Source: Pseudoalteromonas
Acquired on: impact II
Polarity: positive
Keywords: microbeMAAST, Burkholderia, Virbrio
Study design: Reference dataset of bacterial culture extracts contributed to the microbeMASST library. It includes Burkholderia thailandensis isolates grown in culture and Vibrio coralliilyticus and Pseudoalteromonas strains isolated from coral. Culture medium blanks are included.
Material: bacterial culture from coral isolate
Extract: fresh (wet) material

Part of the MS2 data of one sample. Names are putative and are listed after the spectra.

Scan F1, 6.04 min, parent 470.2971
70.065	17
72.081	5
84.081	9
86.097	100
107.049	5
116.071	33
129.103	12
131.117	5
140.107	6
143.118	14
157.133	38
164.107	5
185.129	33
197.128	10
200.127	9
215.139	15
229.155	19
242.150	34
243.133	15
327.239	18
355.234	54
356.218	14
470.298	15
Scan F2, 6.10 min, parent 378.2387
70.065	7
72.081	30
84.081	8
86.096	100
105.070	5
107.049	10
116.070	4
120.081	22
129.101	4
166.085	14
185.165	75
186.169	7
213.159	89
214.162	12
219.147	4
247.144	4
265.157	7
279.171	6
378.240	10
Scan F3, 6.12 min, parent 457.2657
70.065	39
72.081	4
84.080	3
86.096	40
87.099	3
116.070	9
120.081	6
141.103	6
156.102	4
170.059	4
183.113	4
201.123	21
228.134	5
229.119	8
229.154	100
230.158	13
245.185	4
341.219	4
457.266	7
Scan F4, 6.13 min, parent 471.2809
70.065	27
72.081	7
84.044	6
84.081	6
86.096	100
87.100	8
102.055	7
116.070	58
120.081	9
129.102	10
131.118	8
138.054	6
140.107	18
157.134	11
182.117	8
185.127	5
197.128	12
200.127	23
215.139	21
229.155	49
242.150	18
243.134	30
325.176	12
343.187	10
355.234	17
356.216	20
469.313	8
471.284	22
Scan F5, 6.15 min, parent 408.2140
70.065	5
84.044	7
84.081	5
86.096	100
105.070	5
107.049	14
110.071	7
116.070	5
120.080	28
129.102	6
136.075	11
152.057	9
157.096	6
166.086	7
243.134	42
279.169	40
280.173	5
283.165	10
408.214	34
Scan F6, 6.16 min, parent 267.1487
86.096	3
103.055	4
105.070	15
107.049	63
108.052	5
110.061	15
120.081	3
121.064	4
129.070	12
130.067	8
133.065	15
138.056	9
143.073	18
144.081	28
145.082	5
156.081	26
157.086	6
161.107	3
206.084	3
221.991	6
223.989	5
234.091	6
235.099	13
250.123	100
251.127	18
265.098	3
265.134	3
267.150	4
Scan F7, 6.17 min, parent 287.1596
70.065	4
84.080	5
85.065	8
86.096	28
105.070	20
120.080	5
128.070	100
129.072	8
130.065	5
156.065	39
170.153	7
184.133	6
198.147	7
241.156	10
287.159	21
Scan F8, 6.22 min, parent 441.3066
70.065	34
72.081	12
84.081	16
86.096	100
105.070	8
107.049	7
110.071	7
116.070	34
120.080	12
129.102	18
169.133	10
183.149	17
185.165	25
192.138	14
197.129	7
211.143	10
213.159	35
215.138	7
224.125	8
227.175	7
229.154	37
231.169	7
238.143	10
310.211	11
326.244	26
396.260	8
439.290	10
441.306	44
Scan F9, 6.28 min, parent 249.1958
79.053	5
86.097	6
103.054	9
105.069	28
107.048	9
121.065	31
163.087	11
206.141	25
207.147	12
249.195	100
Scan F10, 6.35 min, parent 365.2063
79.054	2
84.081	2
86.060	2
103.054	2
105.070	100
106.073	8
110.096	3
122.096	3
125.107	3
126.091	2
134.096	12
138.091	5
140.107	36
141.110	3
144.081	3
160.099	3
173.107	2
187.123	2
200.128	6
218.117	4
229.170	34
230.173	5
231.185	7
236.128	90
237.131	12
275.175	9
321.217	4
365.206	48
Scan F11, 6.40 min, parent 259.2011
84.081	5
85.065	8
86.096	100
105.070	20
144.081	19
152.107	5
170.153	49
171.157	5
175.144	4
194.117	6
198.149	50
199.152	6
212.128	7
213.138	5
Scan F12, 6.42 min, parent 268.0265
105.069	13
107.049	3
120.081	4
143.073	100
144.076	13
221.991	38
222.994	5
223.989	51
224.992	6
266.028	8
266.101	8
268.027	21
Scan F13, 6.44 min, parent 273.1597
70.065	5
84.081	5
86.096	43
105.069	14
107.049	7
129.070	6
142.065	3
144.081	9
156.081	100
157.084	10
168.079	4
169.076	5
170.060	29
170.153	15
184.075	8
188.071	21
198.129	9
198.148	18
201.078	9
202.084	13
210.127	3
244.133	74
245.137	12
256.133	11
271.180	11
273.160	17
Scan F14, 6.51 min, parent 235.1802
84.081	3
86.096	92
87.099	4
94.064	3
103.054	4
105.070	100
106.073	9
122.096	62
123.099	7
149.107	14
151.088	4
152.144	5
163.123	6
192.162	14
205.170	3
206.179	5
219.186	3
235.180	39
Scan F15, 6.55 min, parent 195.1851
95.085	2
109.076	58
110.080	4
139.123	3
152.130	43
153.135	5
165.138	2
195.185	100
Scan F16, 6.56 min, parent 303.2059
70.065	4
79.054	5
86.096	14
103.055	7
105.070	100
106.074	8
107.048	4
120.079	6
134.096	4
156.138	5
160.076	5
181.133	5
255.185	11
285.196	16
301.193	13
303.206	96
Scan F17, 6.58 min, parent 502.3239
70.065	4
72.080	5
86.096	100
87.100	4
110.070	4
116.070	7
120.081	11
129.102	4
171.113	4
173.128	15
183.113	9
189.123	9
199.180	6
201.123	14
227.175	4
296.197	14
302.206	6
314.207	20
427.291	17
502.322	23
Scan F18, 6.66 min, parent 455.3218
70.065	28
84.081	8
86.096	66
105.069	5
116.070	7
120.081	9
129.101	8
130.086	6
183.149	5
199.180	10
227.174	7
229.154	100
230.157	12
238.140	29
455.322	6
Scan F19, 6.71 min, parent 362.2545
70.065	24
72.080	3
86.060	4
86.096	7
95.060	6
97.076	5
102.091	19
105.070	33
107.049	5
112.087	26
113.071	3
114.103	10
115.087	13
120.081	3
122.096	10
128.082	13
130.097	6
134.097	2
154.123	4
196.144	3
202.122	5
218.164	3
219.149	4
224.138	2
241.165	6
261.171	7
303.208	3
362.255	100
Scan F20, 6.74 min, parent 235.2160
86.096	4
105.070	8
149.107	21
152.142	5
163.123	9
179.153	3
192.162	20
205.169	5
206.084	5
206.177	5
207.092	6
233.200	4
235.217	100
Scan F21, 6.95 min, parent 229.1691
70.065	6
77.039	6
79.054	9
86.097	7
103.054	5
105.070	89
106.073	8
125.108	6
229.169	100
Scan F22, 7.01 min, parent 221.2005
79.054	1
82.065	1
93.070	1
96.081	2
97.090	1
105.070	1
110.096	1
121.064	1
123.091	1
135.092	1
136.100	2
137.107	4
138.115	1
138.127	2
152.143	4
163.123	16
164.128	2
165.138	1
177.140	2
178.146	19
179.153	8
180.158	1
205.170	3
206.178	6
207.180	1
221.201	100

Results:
F1 (470.2971): Ion C22H40N5O6+, likely [M+H]+ of C22H39N5O6; structure open.
Peak formulas, by exact mass: m/z 470.298 precursor | m/z 356.218 C17H30N3O5+ | m/z 355.234 C17H31N4O4+ | m/z 327.239 C16H31N4O3+ | m/z 243.133 C11H19N2O4+ | m/z 242.150 C11H20N3O3+ | m/z 229.155 C11H21N2O3+ | m/z 215.139 C10H19N2O3+ | m/z 200.127 C10H18NO3+ | m/z 197.128 C10H17N2O2+ | m/z 185.129 C9H17N2O2+ | m/z 164.107 C10H14NO+ | m/z 157.133 C8H17N2O+ | m/z 143.118 C7H15N2O+ | m/z 140.107 C8H14NO+ | m/z 129.103 C6H13N2O+ | m/z 116.071 C5H10NO2+ | m/z 107.049 C7H7O+ | m/z 86.097 C5H12N+ | m/z 84.081 C5H10N+ | m/z 72.081 C4H10N+ | m/z 70.065 C4H8N+
F2 (378.2387): Ion C20H32N3O4+, likely [M+H]+ of C20H31N3O4; structure open.
Peak formulas, by exact mass: m/z 378.240 precursor | m/z 279.171 C15H23N2O3+ (loss of C5H9NO) | m/z 247.144 C14H19N2O2+ | m/z 213.159 C11H21N2O2+ | m/z 185.165 C10H21N2O+ | m/z 166.085 C9H12NO2+ | m/z 120.081 C8H10N+ | m/z 107.049 C7H7O+ | m/z 105.070 C8H9+ | m/z 86.096 C5H12N+ | m/z 84.081 C5H10N+ | m/z 72.081 C4H10N+ | m/z 70.065 C4H8N+
Chance of each structure for C20H31N3O4 [M+H]+: Ile-Val-Phe, CCC(C)C(N)C(=O)NC(C(=O)NC(Cc1ccccc1)C(=O)O)C(C)C (0.44) | Leu-Val-Phe, CC(C)CC(N)C(=O)NC(C(=O)NC(Cc1ccccc1)C(=O)O)C(C)C (0.04) | Val-Ile-Phe, CCC(C)C(NC(=O)C(N)C(C)C)C(=O)NC(Cc1ccccc1)C(=O)O (0.03) | none of these (0.49)
F3 (457.2657): Ion C21H37N4O7+, likely [M+H]+ of C21H36N4O7; structure open. Class: Polypeptides.
Peak formulas, by exact mass: m/z 457.266 precursor | m/z 229.154 C11H21N2O3+ | m/z 229.119 C10H17N2O4+ | m/z 228.134 C10H18N3O3+ | m/z 201.123 C9H17N2O3+ | m/z 156.102 C8H14NO2+ | m/z 141.103 C7H13N2O+ | m/z 120.081 C8H10N+ | m/z 116.070 C5H10NO2+ | m/z 86.096 C5H12N+ | m/z 70.065 C4H8N+
F4 (471.2809): Ion C22H39N4O7+, likely [M+H]+ of C22H38N4O7; structure open.
Peak formulas, by exact mass: m/z 471.284 precursor | m/z 356.216 C17H30N3O5+ | m/z 355.234 C17H31N4O4+ | m/z 343.187 C16H27N2O6+ | m/z 325.176 C16H25N2O5+ | m/z 243.134 C11H19N2O4+ | m/z 242.150 C11H20N3O3+ | m/z 229.155 C11H21N2O3+ | m/z 215.139 C10H19N2O3+ | m/z 200.127 C10H18NO3+ | m/z 197.128 C10H17N2O2+ | m/z 182.117 C10H16NO2+ | m/z 157.134 C8H17N2O+ | m/z 140.107 C8H14NO+ | m/z 138.054 C7H8NO2+ | m/z 131.118 C6H15N2O+ | m/z 129.102 C6H13N2O+ | m/z 120.081 C8H10N+ | m/z 116.070 C5H10NO2+ | m/z 102.055 C4H8NO2+ | m/z 86.096 C5H12N+ | m/z 84.081 C5H10N+ | m/z 84.044 C4H6NO+ | m/z 72.081 C4H10N+ | m/z 70.065 C4H8N+
F5 (408.2140): Ion C20H30N3O6+, likely [M+H]+ of C20H29N3O6; structure open. Class: Carboxylic acids and derivatives.
Peak formulas, by exact mass: m/z 408.214 precursor | m/z 283.165 C14H23N2O4+ | m/z 279.169 C15H23N2O3+ | m/z 243.134 C11H19N2O4+ | m/z 166.086 C9H12NO2+ | m/z 157.096 C7H13N2O2+ | m/z 136.075 C8H10NO+ | m/z 129.102 C6H13N2O+ | m/z 120.080 C8H10N+ | m/z 116.070 C5H10NO2+ | m/z 110.071 C5H8N3+ | m/z 107.049 C7H7O+ | m/z 105.070 C8H9+ | m/z 86.096 C5H12N+ | m/z 84.081 C5H10N+ | m/z 84.044 C4H6NO+ | m/z 70.065 C4H8N+
Chance of each structure for C20H29N3O6 [M+H]+: CC(C)CC(NC(=O)CCC(N)C(=O)O)C(=O)NC(Cc1ccccc1)C(=O)O (in silico) (0.20) | CCC(C)C(NC(=O)CCC(N)C(=O)O)C(=O)NC(Cc1ccccc1)C(=O)O (0.12) | none of these (0.68)
F6 (267.1487): Composition C17H19N2O+; not identified further. Class: Indoles and derivatives.
Peak formulas, by exact mass: m/z 267.150 precursor | m/z 250.123 C17H16NO+ (loss of NH3) | m/z 235.099 C16H13NO+• | m/z 156.081 C11H10N+ | m/z 144.081 C10H10N+ | m/z 143.073 C10H9N+• | m/z 133.065 C9H9O+ | m/z 129.070 C10H9+ | m/z 121.064 C8H9O+ | m/z 110.061 C6H8NO+ | m/z 107.049 C7H7O+ | m/z 105.070 C8H9+
F7 (287.1596): Ion C13H23N2O5+, likely [M+H]+ of C13H22N2O5; structure open.
Peak formulas, by exact mass: m/z 287.159 precursor | m/z 184.133 C10H18NO2+ | m/z 170.153 C10H20NO+ | m/z 156.065 C7H10NO3+ | m/z 130.065 C9H8N+ | m/z 128.070 C6H10NO2+ | m/z 120.080 C8H10N+ | m/z 105.070 C8H9+ | m/z 86.096 C5H12N+ | m/z 85.065 C5H9O+ | m/z 84.080 C5H10N+ | m/z 70.065 C4H8N+
F8 (441.3066): Ion C22H41N4O5+, likely [M+H]+ of C22H40N4O5; structure open. Class: Polypeptides.
Peak formulas, by exact mass: m/z 441.306 precursor | m/z 326.244 C17H32N3O3+ | m/z 238.143 C13H20NO3+ | m/z 231.169 C11H23N2O3+ | m/z 229.154 C11H21N2O3+ | m/z 227.175 C12H23N2O2+ | m/z 213.159 C11H21N2O2+ | m/z 211.143 C11H19N2O2+ | m/z 197.129 C10H17N2O2+ | m/z 192.138 C12H18NO+ | m/z 185.165 C10H21N2O+ | m/z 183.149 C10H19N2O+ | m/z 169.133 C9H17N2O+ | m/z 129.102 C6H13N2O+ | m/z 120.080 C8H10N+ | m/z 116.070 C5H10NO2+ | m/z 110.071 C5H8N3+ | m/z 107.049 C7H7O+ | m/z 105.070 C8H9+ | m/z 86.096 C5H12N+ | m/z 84.081 C5H10N+ | m/z 72.081 C4H10N+ | m/z 70.065 C4H8N+
F9 (249.1958): Composition C15H25N2O+; not identified further.
Peak formulas, by exact mass: m/z 249.195 precursor | m/z 206.141 C12H18N2O+• | m/z 163.087 C9H11N2O+ (loss of C6H14) | m/z 121.065 C8H9O+ | m/z 107.048 C7H7O+ | m/z 105.069 C8H9+ | m/z 103.054 C8H7+ | m/z 86.097 C5H12N+
F10 (365.2063): Formula C19H28N2O5 ([M+H]+), rings plus double bonds: 7. No structure assigned.
Peak formulas, by exact mass: m/z 365.206 precursor | m/z 275.175 C16H23N2O2+ (loss of C3H6O3) | m/z 236.128 C13H18NO3+ | m/z 231.185 C15H23N2+ | m/z 229.170 C15H21N2+ | m/z 200.128 C10H18NO3+ | m/z 140.107 C8H14NO+ | m/z 138.091 C8H12NO+ | m/z 134.096 C9H12N+ | m/z 105.070 C8H9+
F11 (259.2011): Ion C13H27N2O3+, likely [M+H]+ of C13H26N2O3; structure open. Class: Carboxylic acids and derivatives.
Peak formulas, by exact mass: m/z 198.149 C11H20NO2+ (loss of C2H7NO) | m/z 175.144 C8H19N2O2+ (loss of C5H8O) | m/z 170.153 C10H20NO+ (loss of C3H7NO2) | m/z 105.070 C8H9+ | m/z 86.096 C5H12N+ | m/z 85.065 C5H9O+ | m/z 84.081 C5H10N+
F12 (268.0265): No annotation.
F13 (273.1597): Ion C16H21N2O2+, likely [M+H]+ of C16H20N2O2; structure open.
Peak formulas, by exact mass: m/z 273.160 precursor | m/z 256.133 C16H18NO2+ (loss of NH3) | m/z 244.133 C15H18NO2+ (loss of CH3N) | m/z 188.071 C11H10NO2+ (loss of C5H11N) | m/z 184.075 C12H10NO+ (loss of C4H11NO) | m/z 170.060 C11H8NO+ | m/z 169.076 C11H9N2+ | m/z 156.081 C11H10N+ | m/z 144.081 C10H10N+ | m/z 129.070 C10H9+ | m/z 107.049 C7H7O+ | m/z 105.069 C8H9+ | m/z 86.096 C5H12N+ | m/z 84.081 C5H10N+ | m/z 70.065 C4H8N+
Chance of each structure for C16H20N2O2 [M+H]+: CC(C)CC1NC(C(=O)O)Cc2c1[nH]c1ccccc21 (0.12) | CCCCC1NC(C(=O)O)Cc2c1[nH]c1ccccc21 (0.08) | CCCCOC(=O)C1NCCc2c1[nH]c1ccccc21 (0.04) | none of these (0.76)
F14 (235.1802): Ion C14H23N2O+, likely [M+H]+ of C14H22N2O; structure open. Class: Carboxylic acids and derivatives.
Peak formulas, by exact mass: m/z 235.180 precursor | m/z 192.162 C12H20N2+• | m/z 163.123 C10H15N2+ (loss of C4H8O) | m/z 152.144 C10H18N+ (loss of C4H5NO) | m/z 149.107 C9H13N2+ (loss of C5H10O) | m/z 122.096 C8H12N+ | m/z 105.070 C8H9+ | m/z 86.096 C5H12N+
F15 (195.1851): Composition C12H23N2+; not identified further.
Peak formulas, by exact mass: m/z 195.185 precursor | m/z 139.123 C8H15N2+ (loss of C4H8) | m/z 109.076 C6H9N2+ (loss of C6H14)
F16 (303.2059): Ion C18H27N2O2+, likely [M+H]+ of C18H26N2O2; structure open.
Peak formulas, by exact mass: m/z 303.206 precursor | m/z 285.196 C18H25N2O+ (loss of H2O) | m/z 255.185 C17H23N2+ (loss of CH4O2) | m/z 181.133 C10H17N2O+ | m/z 160.076 C10H10NO+ | m/z 156.138 C9H18NO+ | m/z 107.048 C7H7O+ | m/z 105.070 C8H9+ | m/z 103.055 C8H7+ | m/z 86.096 C5H12N+ | m/z 79.054 C6H7+
F17 (502.3239): Ion C23H44N5O7+, likely [M+H]+ of C23H43N5O7; structure open.
Peak formulas, by exact mass: m/z 502.322 precursor | m/z 427.291 C21H39N4O5+ (loss of C2H5NO2) | m/z 314.207 C15H28N3O4+ | m/z 302.206 C14H28N3O4+ | m/z 296.197 C15H26N3O3+ | m/z 227.175 C12H23N2O2+ | m/z 201.123 C9H17N2O3+ | m/z 199.180 C11H23N2O+ | m/z 189.123 C8H17N2O3+ | m/z 183.113 C9H15N2O2+ | m/z 173.128 C8H17N2O2+ | m/z 171.113 C8H15N2O2+ | m/z 129.102 C6H13N2O+ | m/z 120.081 C8H10N+ | m/z 116.070 C5H10NO2+ | m/z 86.096 C5H12N+ | m/z 72.080 C4H10N+ | m/z 70.065 C4H8N+
F18 (455.3218): Composition C23H43N4O5+; not identified further.
Peak formulas, by exact mass: m/z 455.322 precursor | m/z 238.140 C8H20N3O5+ | m/z 229.154 C11H21N2O3+ | m/z 199.180 C11H23N2O+ | m/z 183.149 C10H19N2O+ | m/z 130.086 C6H12NO2+ | m/z 120.081 C8H10N+ | m/z 116.070 C5H10NO2+ | m/z 105.069 C8H9+ | m/z 86.096 C5H12N+ | m/z 84.081 C5H10N+ | m/z 70.065 C4H8N+
F19 (362.2545): Ion C19H32N5O2+, likely [M+H]+ of C19H31N5O2; structure open.
Peak formulas, by exact mass: m/z 362.255 precursor | m/z 303.208 C18H27N2O2+ (loss of CH5N3) | m/z 261.171 C14H21N4O+ | m/z 241.165 C11H21N4O2+ | m/z 219.149 C13H19N2O+ | m/z 218.164 C13H20N3+ | m/z 202.122 C13H16NO+ | m/z 196.144 C10H18N3O+ | m/z 154.123 C9H16NO+ | m/z 134.097 C9H12N+ | m/z 130.097 C5H12N3O+ | m/z 128.082 C5H10N3O+ | m/z 122.096 C8H12N+ | m/z 120.081 C8H10N+ | m/z 115.087 C5H11N2O+ | m/z 114.103 C5H12N3+ | m/z 113.071 C5H9N2O+ | m/z 112.087 C5H10N3+ | m/z 107.049 C7H7O+ | m/z 105.070 C8H9+ | m/z 102.091 C5H12NO+ | m/z 97.076 C5H9N2+ | m/z 95.060 C5H7N2+ | m/z 86.096 C5H12N+ | m/z 86.060 C4H8NO+ | m/z 72.080 C4H10N+ | m/z 70.065 C4H8N+
F20 (235.2160): Ion C15H27N2+, likely [M+H]+ of C15H26N2; structure open.
Peak formulas, by exact mass: m/z 235.217 precursor | m/z 206.177 C13H22N2+• | m/z 205.169 C13H21N2+ (loss of C2H6) | m/z 192.162 C12H20N2+• | m/z 163.123 C10H15N2+ (loss of C5H12) | m/z 149.107 C9H13N2+ (loss of C6H14) | m/z 105.070 C8H9+ | m/z 86.096 C5H12N+
F21 (229.1691): Composition C15H21N2+; not identified further.
Peak formulas, by exact mass: m/z 229.169 precursor | m/z 125.108 C7H13N2+ | m/z 105.070 C8H9+ | m/z 103.054 C8H7+ | m/z 86.097 C5H12N+ | m/z 79.054 C6H7+ | m/z 77.039 C6H5+ | m/z 70.065 C4H8N+
Chance of each structure for C15H20N2 [M+H]+: 4-methyl-1-(2-phenylethyl)piperidine-4-carbonitrile, CC1(C#N)CCN(CCc2ccccc2)CC1 (0.16) | 2-[1-(2-phenylethyl)piperidin-4-yl]acetonitrile, N#CCC1CCN(CCc2ccccc2)CC1 (0.07) | none of these (0.77)
F22 (221.2005): Ion C14H25N2+, likely [M+H]+ of C14H24N2; structure open.
Peak formulas, by exact mass: m/z 221.201 precursor | m/z 206.178 C13H22N2+• | m/z 205.170 C13H21N2+ (loss of CH4) | m/z 179.153 C11H19N2+ (loss of C3H6) | m/z 178.146 C11H18N2+• | m/z 165.138 C10H17N2+ (loss of C4H8) | m/z 163.123 C10H15N2+ (loss of C4H10) | m/z 152.143 C10H18N+ (loss of C4H7N) | m/z 138.127 C9H16N+ (loss of C5H9N) | m/z 137.107 C8H13N2+ (loss of C6H12) | m/z 136.100 C8H12N2+• | m/z 135.092 C8H11N2+ (loss of C6H14) | m/z 110.096 C7H12N+ | m/z 105.070 C8H9+ | m/z 96.081 C6H10N+ | m/z 93.070 C7H9+ | m/z 82.065 C5H8N+
Chance of each structure for C14H24N2 [M+H]+: 2,5-dimethyl-3,6-bis(2-methylpropyl)pyrazine, Cc1nc(CC(C)C)c(C)nc1CC(C)C (0.08) | 2-methyl-3,5,6-tri(propan-2-yl)pyrazine, Cc1nc(C(C)C)c(C(C)C)nc1C(C)C (0.04) | none of these (0.88)
